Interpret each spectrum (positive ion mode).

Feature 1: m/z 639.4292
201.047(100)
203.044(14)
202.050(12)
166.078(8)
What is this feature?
No annotation. tR 6.5 min.

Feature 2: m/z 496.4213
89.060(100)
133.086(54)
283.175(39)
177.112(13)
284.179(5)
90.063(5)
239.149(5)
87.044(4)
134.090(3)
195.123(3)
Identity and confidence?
C26H58NO7+; most likely C26H54O7 as [M+NH4]+. No structure assigned. tR 6.6 min.
Peaks:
  239.149 C10H23O6+
  283.175 C12H27O7+
Ranked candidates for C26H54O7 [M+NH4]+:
  30% 3,6,9,12,15,18-Hexaoxadotriacontan-1-ol, CCCCCCCCCCCCCCOCCOCCOCCOCCOCCOCCO
  7% CCCCCCCCCCCCC(C)OCCOCCOCCOCCOCCOCCO (in silico)
  63% none of these

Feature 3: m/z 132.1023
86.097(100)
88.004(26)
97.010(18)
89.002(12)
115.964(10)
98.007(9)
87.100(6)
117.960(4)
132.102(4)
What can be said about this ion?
C6H14NO2+; most likely C6H13NO2 as [M+H]+. No structure assigned. tR 6.6 min.
Peaks:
  86.097 C5H12N+ (CH2O2 lost)
  132.102 C6H14NO2+ precursor
Ranked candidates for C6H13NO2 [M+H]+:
  13% Leucine, CC(C)CC(N)C(=O)O
  6% Isoleucine, CCC(C)C(N)C(=O)O
  4% Norleucine, CCCCC(N)C(=O)O
  77% none of these

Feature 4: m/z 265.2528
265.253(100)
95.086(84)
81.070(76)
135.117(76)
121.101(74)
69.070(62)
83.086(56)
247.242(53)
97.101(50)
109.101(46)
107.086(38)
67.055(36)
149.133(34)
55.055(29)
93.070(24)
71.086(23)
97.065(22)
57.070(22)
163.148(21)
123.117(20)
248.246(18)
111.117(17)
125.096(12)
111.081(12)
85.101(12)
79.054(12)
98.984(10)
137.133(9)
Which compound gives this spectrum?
Ion formula C18H33O+; adduct and structure open. Likely class: Fatty Acyls. tR 6.7 min.
Peaks:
  55.055 C4H7+
  57.070 C4H9+
  67.055 C5H7+
  69.070 C5H9+
  71.086 C5H11+
  79.054 C6H7+
  81.070 C6H9+
  83.086 C6H11+
  85.101 C6H13+
  93.070 C7H9+
  95.086 C7H11+
  97.065 C6H9O+
  97.101 C7H13+
  107.086 C8H11+
  109.101 C8H13+
  111.081 C7H11O+
  111.117 C8H15+
  121.101 C9H13+
  123.117 C9H15+
  125.096 C8H13O+
  135.117 C10H15+
  137.133 C10H17+
  149.133 C11H17+
  163.148 C12H19+
  247.242 C18H31+ (H2O lost)
  265.253 C18H33O+ precursor

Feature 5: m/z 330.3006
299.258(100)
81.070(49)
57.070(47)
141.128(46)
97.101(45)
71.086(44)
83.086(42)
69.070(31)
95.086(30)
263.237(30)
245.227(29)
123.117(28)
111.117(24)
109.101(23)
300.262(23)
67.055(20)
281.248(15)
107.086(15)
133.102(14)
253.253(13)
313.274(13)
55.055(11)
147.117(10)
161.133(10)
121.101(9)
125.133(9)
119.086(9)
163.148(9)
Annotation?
Ion formula C19H40NO3+; adduct and structure open. tR 6.8 min.
Peaks:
  55.055 C4H7+
  57.070 C4H9+
  67.055 C5H7+
  69.070 C5H9+
  71.086 C5H11+
  81.070 C6H9+
  83.086 C6H11+
  95.086 C7H11+
  97.101 C7H13+
  107.086 C8H11+
  109.101 C8H13+
  111.117 C8H15+
  119.086 C9H11+
  121.101 C9H13+
  123.117 C9H15+
  125.133 C9H17+
  133.102 C10H13+
  141.128 C9H17O+
  147.117 C11H15+
  161.133 C12H17+
  163.148 C12H19+
  245.227 C18H29+ (CH11NO3 lost)
  253.253 C17H33O+ (C2H7NO2 lost)
  263.237 C18H31O+ (CH9NO2 lost)
  281.248 C18H33O2+ (CH7NO lost)
  299.258 C18H35O3+ (CH5N lost)
  313.274 C19H37O3+ (NH3 lost)

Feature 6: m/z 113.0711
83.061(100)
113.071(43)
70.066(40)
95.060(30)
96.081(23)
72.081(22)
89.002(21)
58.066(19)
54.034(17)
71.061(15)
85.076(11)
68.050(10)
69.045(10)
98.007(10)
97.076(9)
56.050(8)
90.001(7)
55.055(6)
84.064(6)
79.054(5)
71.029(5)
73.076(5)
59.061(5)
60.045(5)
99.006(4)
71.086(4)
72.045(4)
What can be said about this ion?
Ion formula C5H9N2O+; adduct and structure open. tR 6.9 min.
Peaks:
  54.034 C3H4N+ (C2H5NO lost)
  55.055 C4H7+ (CH2N2O lost)
  56.050 C3H6N+ (C2H3NO lost)
  58.066 C3H8N+ (C2HNO lost)
  59.061 C2H7N2+ (C3H2O lost)
  60.045 C2H6NO+ (C3H3N lost)
  68.050 C4H6N+ (CH3NO lost)
  69.045 C3H5N2+ (C2H4O lost)
  70.066 C4H8N+ (HNCO lost)
  71.061 C3H7N2+ (C2H2O lost)
  83.061 C4H7N2+ (CH2O lost)
  85.076 C4H9N2+ (CO lost)
  95.060 C5H7N2+ (H2O lost)
  113.071 C5H9N2O+ precursor

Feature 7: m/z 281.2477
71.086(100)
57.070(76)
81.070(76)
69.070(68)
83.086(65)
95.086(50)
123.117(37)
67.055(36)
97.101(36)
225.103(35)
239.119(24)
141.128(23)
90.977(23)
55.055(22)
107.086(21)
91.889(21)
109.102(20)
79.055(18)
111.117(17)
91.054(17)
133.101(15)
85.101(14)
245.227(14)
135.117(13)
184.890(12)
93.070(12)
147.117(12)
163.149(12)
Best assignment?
Ion formula C18H33O2+; adduct and structure open. Possibly an in-source product of scan 5. tR 6.9 min.
Peaks:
  55.055 C4H7+
  57.070 C4H9+
  67.055 C5H7+
  69.070 C5H9+
  71.086 C5H11+
  79.055 C6H7+
  81.070 C6H9+
  83.086 C6H11+
  85.101 C6H13+
  91.054 C7H7+
  93.070 C7H9+
  95.086 C7H11+
  97.101 C7H13+
  107.086 C8H11+
  109.102 C8H13+
  111.117 C8H15+
  123.117 C9H15+
  133.101 C10H13+
  135.117 C10H15+
  141.128 C9H17O+
  147.117 C11H15+
  163.149 C12H19+
  245.227 C18H29+ (2 H2O lost)

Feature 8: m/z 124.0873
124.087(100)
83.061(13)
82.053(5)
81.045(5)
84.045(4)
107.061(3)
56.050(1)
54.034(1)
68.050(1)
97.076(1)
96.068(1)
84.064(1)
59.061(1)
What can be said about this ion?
Ion formula C6H10N3+; adduct and structure open. tR 6.9 min.
Peaks:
  54.034 C3H4N+ (C3H6N2 lost)
  56.050 C3H6N+ (C3H4N2 lost)
  59.061 C2H7N2+ (C4H3N lost)
  68.050 C4H6N+ (C2H4N2 lost)
  81.045 C4H5N2+ (C2H5N lost)
  83.061 C4H7N2+ (C2H3N lost)
  97.076 C5H9N2+ (HCN lost)
  107.061 C6H7N2+ (NH3 lost)
  124.087 C6H10N3+ precursor

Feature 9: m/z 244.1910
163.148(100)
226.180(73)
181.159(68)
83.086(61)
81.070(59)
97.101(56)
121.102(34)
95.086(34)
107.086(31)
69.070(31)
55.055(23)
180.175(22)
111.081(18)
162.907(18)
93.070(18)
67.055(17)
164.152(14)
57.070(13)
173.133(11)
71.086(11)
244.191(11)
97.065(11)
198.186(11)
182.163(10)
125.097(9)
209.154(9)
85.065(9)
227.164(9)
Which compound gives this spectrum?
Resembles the [M+H]+ spectrum of Brassylic acid (O=C(O)CCCCCCCCCCCC(=O)O, m/z 245.1747); the precursor differs by +HN -O. Ion C13H26NO3+, neutral C13H25NO3. Likely change: O replaced by NH (such as acid to amide). Treat the relationship as a lead only. tR 6.9 min.
Peaks:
  55.055 C4H7+
  57.070 C4H9+
  67.055 C5H7+
  69.070 C5H9+
  71.086 C5H11+
  81.070 C6H9+
  83.086 C6H11+
  85.065 C5H9O+
  93.070 C7H9+
  95.086 C7H11+
  97.065 C6H9O+
  97.101 C7H13+
  107.086 C8H11+
  111.081 C7H11O+
  121.102 C9H13+
  125.097 C8H13O+
  163.148 C12H19+ (CH7NO3 lost)
  173.133 C13H17+ (H9NO3 lost)
  180.175 C12H22N+ (CH2O2 + H2O lost)
  181.159 C12H21O+ (CH5NO2 lost)
  198.186 C12H24NO+ (CH2O2 lost)
  209.154 C13H21O2+ (H2O + NH3 lost)
  226.180 C13H24NO2+ (H2O lost)
  227.164 C13H23O3+ (NH3 lost)
  244.191 C13H26NO3+ precursor

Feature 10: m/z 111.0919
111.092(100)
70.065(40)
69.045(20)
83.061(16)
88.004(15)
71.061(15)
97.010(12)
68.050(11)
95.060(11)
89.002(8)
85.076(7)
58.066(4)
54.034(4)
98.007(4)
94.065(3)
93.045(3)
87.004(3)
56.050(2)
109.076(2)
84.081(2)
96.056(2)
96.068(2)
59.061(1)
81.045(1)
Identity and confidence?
Ion formula C6H11N2+; adduct and structure open. tR 7.1 min.
Peaks:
  54.034 C3H4N+ (C3H7N lost)
  56.050 C3H6N+ (C3H5N lost)
  58.066 C3H8N+ (C3H3N lost)
  68.050 C4H6N+ (C2H5N lost)
  69.045 C3H5N2+ (C3H6 lost)
  70.065 C4H8N+ (C2H3N lost)
  71.061 C3H7N2+ (C3H4 lost)
  83.061 C4H7N2+ (C2H4 lost)
  84.081 C5H10N+ (HCN lost)
  85.076 C4H9N2+ (C2H2 lost)
  94.065 C6H8N+ (NH3 lost)
  95.060 C5H7N2+ (CH4 lost)
  111.092 C6H11N2+ precursor

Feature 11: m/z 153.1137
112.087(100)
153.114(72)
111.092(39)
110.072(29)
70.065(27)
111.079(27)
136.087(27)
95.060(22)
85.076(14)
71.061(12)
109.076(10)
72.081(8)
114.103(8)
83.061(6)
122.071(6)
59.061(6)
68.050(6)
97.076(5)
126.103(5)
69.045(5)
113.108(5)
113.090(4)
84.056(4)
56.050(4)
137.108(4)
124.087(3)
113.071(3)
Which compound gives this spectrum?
Ion formula C7H13N4+; adduct and structure open. tR 7.1 min.
Peaks:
  56.050 C3H6N+ (C4H7N3 lost)
  59.061 C2H7N2+ (C5H6N2 lost)
  68.050 C4H6N+ (C3H7N3 lost)
  69.045 C3H5N2+ (C4H8N2 lost)
  70.065 C4H8N+ (C3H5N3 lost)
  71.061 C3H7N2+ (C4H6N2 lost)
  72.081 C4H10N+ (C3H3N3 lost)
  83.061 C4H7N2+ (C3H6N2 lost)
  84.056 C3H6N3+ (C4H7N lost)
  85.076 C4H9N2+ (C3H4N2 lost)
  95.060 C5H7N2+ (C2H6N2 lost)
  97.076 C5H9N2+ (C2H4N2 lost)
  109.076 C6H9N2+ (CH4N2 lost)
  110.072 C5H8N3+ (C2H5N lost)
  111.092 C6H11N2+ (CH2N2 lost)
  112.087 C5H10N3+ (C2H3N lost)
  113.108 C6H13N2+ (CN2 lost)
  114.103 C5H12N3+ (C2HN lost)
  122.071 C6H8N3+ (CH5N lost)
  126.103 C6H12N3+ (HCN lost)
  136.087 C7H10N3+ (NH3 lost)
  153.114 C7H13N4+ precursor

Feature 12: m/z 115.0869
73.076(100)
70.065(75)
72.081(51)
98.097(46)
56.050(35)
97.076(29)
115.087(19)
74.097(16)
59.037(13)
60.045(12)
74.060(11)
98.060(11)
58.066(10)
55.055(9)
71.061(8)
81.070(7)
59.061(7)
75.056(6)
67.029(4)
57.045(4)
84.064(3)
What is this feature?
C5H11N2O+; most likely C5H10N2O as [M+H]+. No structure assigned. tR 7.2 min.
Peaks:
  55.055 C4H7+ (CH4N2O lost)
  56.050 C3H6N+ (C2H5NO lost)
  58.066 C3H8N+ (C2H3NO lost)
  59.061 C2H7N2+ (C3H4O lost)
  60.045 C2H6NO+ (C3H5N lost)
  70.065 C4H8N+ (CH3NO lost)
  71.061 C3H7N2+ (C2H4O lost)
  72.081 C4H10N+ (HNCO lost)
  73.076 C3H9N2+ (C2H2O lost)
  74.060 C3H8NO+ (C2H3N lost)
  75.056 C2H7N2O+ (C3H4 lost)
  97.076 C5H9N2+ (H2O lost)
  98.060 C5H8NO+ (NH3 lost)
  115.087 C5H11N2O+ precursor

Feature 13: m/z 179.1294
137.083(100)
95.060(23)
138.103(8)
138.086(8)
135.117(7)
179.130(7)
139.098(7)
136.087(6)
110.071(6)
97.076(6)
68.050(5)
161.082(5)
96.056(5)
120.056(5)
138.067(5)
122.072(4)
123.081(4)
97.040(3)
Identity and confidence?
Ion formula C9H15N4+; adduct and structure open. tR 7.3 min.
Peaks:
  68.050 C4H6N+
  95.060 C5H7N2+ (C4H8N2 lost)
  96.056 C4H6N3+ (C5H9N lost)
  97.076 C5H9N2+ (C4H6N2 lost)
  110.071 C5H8N3+ (C4H7N lost)
  120.056 C6H6N3+ (C3H9N lost)
  122.072 C6H8N3+ (C3H7N lost)
  136.087 C7H10N3+ (C2H5N lost)
  137.083 C6H9N4+ (C3H6 lost)
  138.103 C7H12N3+ (C2H3N lost)
  139.098 C6H11N4+ (C3H4 lost)
  179.130 C9H15N4+ precursor

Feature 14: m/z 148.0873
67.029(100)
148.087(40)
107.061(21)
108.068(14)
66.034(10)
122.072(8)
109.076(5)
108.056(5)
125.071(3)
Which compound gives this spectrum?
Ion formula C8H10N3+; adduct and structure open. tR 7.3 min.
Peaks:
  66.034 C4H4N+ (C4H6N2 lost)
  67.029 C3H3N2+ (C5H7N lost)
  107.061 C6H7N2+ (C2H3N lost)
  108.056 C5H6N3+ (C3H4 lost)
  108.068 C6H8N2+•
  109.076 C6H9N2+ (C2HN lost)
  122.072 C6H8N3+ (C2H2 lost)
  148.087 C8H10N3+ precursor

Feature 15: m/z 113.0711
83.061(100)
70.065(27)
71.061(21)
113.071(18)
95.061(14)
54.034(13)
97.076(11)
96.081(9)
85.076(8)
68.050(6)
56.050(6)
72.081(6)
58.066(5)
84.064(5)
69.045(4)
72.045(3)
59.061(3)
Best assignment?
C5H9N2O+; most likely C5H8N2O as [M+H]+. No structure assigned. tR 7.4 min.
Peaks:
  54.034 C3H4N+ (C2H5NO lost)
  56.050 C3H6N+ (C2H3NO lost)
  58.066 C3H8N+ (C2HNO lost)
  68.050 C4H6N+ (CH3NO lost)
  69.045 C3H5N2+ (C2H4O lost)
  70.065 C4H8N+ (HNCO lost)
  71.061 C3H7N2+ (C2H2O lost)
  83.061 C4H7N2+ (CH2O lost)
  85.076 C4H9N2+ (CO lost)
  95.061 C5H7N2+ (H2O lost)
  113.071 C5H9N2O+ precursor

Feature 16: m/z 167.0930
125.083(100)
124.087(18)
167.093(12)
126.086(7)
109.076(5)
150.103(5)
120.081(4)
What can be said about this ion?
C7H11N4O+; most likely C7H10N4O as [M+H]+. No structure assigned. tR 7.4 min.
Peaks:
  109.076 C6H9N2+ (CH2N2O lost)
  124.087 C6H10N3+ (HNCO lost)
  125.083 C5H9N4+ (C2H2O lost)
  167.093 C7H11N4O+ precursor
Ranked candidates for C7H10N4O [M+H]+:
  6% CC(=O)Nc1nc(C)nc(C)n1 (in silico)
  5% CC(=O)Nc1nnc(C)c(C)n1 (in silico)
  4% N-[6-(methylamino)pyrimidin-4-yl]acetamide, CNc1cc(NC(C)=O)ncn1
  85% none of these

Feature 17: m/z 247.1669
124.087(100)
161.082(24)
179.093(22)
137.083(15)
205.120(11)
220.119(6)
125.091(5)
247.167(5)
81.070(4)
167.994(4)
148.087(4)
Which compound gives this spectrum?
Ion formula C12H19N6+; adduct and structure open. tR 7.5 min.
Peaks:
  81.070 C6H9+
  124.087 C6H10N3+
  137.083 C6H9N4+
  161.082 C8H9N4+ (C4H10N2 lost)
  205.120 C9H13N6+ (C3H6 lost)
  247.167 C12H19N6+ precursor

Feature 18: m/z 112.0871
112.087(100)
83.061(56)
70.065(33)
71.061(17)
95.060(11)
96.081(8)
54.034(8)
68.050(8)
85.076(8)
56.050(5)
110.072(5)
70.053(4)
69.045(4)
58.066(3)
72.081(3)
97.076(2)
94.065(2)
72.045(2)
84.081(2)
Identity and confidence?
Ion formula C5H10N3+; adduct and structure open. tR 7.5 min.
Peaks:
  54.034 C3H4N+ (C2H6N2 lost)
  56.050 C3H6N+ (C2H4N2 lost)
  58.066 C3H8N+ (C2H2N2 lost)
  68.050 C4H6N+ (CH4N2 lost)
  69.045 C3H5N2+ (C2H5N lost)
  70.065 C4H8N+ (CH2N2 lost)
  71.061 C3H7N2+ (C2H3N lost)
  72.081 C4H10N+ (CN2 lost)
  83.061 C4H7N2+ (CH3N lost)
  85.076 C4H9N2+ (HCN lost)
  95.060 C5H7N2+ (NH3 lost)
  112.087 C5H10N3+ precursor

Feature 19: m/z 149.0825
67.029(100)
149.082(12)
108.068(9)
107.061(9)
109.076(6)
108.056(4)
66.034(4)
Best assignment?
Ion formula C7H9N4+; adduct and structure open. tR 7.5 min.
Peaks:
  67.029 C3H3N2+ (C4H6N2 lost)
  107.061 C6H7N2+ (CH2N2 lost)
  108.056 C5H6N3+ (C2H3N lost)
  109.076 C6H9N2+ (CN2 lost)
  149.082 C7H9N4+ precursor

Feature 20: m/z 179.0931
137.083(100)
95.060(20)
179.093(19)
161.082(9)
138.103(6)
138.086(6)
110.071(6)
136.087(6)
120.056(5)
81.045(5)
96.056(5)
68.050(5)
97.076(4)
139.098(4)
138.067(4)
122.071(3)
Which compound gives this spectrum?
Ion formula C8H11N4O+; adduct and structure open. tR 7.5 min.
Peaks:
  68.050 C4H6N+
  81.045 C4H5N2+ (C4H6N2O lost)
  95.060 C5H7N2+ (C3H4N2O lost)
  96.056 C4H6N3+ (C4H5NO lost)
  97.076 C5H9N2+ (C3H2N2O lost)
  110.071 C5H8N3+ (C3H3NO lost)
  120.056 C6H6N3+ (C2H5NO lost)
  136.087 C7H10N3+ (HNCO lost)
  137.083 C6H9N4+ (C2H2O lost)
  138.067 C6H8N3O+ (C2H3N lost)
  161.082 C8H9N4+ (H2O lost)
  179.093 C8H11N4O+ precursor

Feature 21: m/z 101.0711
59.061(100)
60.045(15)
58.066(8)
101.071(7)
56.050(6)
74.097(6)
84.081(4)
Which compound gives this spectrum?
C4H9N2O+; most likely C4H8N2O as [M+H]+. No structure assigned. tR 7.6 min.
Peaks:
  56.050 C3H6N+ (CH3NO lost)
  58.066 C3H8N+ (HNCO lost)
  59.061 C2H7N2+ (C2H2O lost)
  60.045 C2H6NO+ (C2H3N lost)
  101.071 C4H9N2O+ precursor

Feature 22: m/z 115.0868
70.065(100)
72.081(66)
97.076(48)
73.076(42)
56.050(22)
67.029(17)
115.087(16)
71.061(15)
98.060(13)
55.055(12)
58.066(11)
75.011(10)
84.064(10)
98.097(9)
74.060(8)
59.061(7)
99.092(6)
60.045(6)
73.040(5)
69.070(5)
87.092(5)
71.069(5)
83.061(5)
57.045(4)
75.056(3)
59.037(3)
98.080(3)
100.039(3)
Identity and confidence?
C5H11N2O+; most likely C5H10N2O as [M+H]+. No structure assigned. tR 7.6 min.
Peaks:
  55.055 C4H7+ (CH4N2O lost)
  56.050 C3H6N+ (C2H5NO lost)
  58.066 C3H8N+ (C2H3NO lost)
  59.061 C2H7N2+ (C3H4O lost)
  60.045 C2H6NO+ (C3H5N lost)
  67.029 C3H3N2+ (C2H8O lost)
  70.065 C4H8N+ (CH3NO lost)
  71.061 C3H7N2+ (C2H4O lost)
  72.081 C4H10N+ (HNCO lost)
  73.040 C2H5N2O+ (C3H6 lost)
  73.076 C3H9N2+ (C2H2O lost)
  74.060 C3H8NO+ (C2H3N lost)
  83.061 C4H7N2+ (CH4O lost)
  87.092 C4H11N2+ (CO lost)
  97.076 C5H9N2+ (H2O lost)
  98.060 C5H8NO+ (NH3 lost)
  115.087 C5H11N2O+ precursor

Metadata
Source: Homo sapiens
Mass spectrometer: Q Exactive
Preparation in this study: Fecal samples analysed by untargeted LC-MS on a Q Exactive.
Clinical group: inflammatory bowel disease
Material: feces
Data set: IBD Stool Samples Metabolomics
